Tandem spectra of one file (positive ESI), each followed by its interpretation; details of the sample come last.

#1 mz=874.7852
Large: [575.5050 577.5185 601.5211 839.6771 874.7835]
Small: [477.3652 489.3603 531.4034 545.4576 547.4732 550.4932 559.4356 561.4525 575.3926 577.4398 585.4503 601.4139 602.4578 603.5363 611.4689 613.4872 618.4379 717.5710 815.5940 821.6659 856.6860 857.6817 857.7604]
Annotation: Level 3: TG 52:3 | C55H100O6 | [M+NH4]+. Sum composition; the individual chains are not resolved. Elutes at 7.8 min.

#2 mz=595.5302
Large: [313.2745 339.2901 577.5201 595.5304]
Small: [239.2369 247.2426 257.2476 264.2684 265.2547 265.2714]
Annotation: Ion formula probably C37H71O5+. Elutes at 7.9 min.

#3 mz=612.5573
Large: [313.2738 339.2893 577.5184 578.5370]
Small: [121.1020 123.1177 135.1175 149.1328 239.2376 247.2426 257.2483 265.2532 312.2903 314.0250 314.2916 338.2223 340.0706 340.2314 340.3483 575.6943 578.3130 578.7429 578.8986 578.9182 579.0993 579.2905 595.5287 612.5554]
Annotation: Head-group and chain ions give diacylglycerol: DG 16:0_18:1, C37H70O5, [M+NH4]+. Elutes at 7.9 min.

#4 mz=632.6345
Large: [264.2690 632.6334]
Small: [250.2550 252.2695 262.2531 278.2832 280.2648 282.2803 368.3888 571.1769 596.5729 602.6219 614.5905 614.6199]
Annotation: Composition C42H82NO2+; not identified further. Class: Sphingolipids. Elutes at 7.9 min.

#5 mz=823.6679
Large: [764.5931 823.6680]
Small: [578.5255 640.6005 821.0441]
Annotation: Likely formula C46H93N2O6P ([M+Na]+, ion C46H93N2NaO6P+). Class: Sphingolipids. Elutes at 7.9 min.

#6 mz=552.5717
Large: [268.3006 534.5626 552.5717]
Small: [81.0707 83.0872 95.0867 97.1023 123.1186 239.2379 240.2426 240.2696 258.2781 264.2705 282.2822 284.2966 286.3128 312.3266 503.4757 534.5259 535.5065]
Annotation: Likely formula C36H73NO2 ([M+H]+, ion C36H74NO2+). Elutes at 7.9 min.
Possible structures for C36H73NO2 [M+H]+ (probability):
- N-[(2S,3R)-3-hydroxyoctadecan-2-yl]octadecanamide, CCCCCCCCCCCCCCCCCC(=O)NC(C)C(O)CCCCCCCCCCCCCCC 0.30
- N-(12-hydroxyoctadecyl)octadecanamide, CCCCCCCCCCCCCCCCCC(=O)NCCCCCCCCCCCC(O)CCCCCC 0.04
- none of these 0.66

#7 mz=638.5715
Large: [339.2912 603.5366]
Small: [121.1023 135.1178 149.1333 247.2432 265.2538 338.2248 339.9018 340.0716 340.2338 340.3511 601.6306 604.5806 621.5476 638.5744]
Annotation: diacylglycerol; DG 18:1_18:1; C39H72O5; [M+NH4]+. Double-bond positions are not determined. Elutes at 7.9 min.

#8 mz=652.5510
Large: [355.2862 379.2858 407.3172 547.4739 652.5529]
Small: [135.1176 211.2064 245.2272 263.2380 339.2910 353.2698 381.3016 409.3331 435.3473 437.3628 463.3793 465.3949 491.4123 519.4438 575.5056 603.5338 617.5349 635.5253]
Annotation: triacylglycerol; TG 36:2; C39H70O6; [M+NH4]+. Sum composition; the individual chains are not resolved. Elutes at 7.9 min.

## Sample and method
Organism: Homo sapiens
Study design: Lipidomics of subcutaneous white adipose tissue biopsies from patients carrying different hormone-sensitive lipase (HSL) variants. The design compares wild type, heterozygous and knockout HSL carriers.
This injection: material: white subcutaneous adipose tissue; method: QTOF positive mode
Project: Metabolomics Workbench ST000662 - GNPS - Lipidomics of hormone-sensitive lipase variants
Accession: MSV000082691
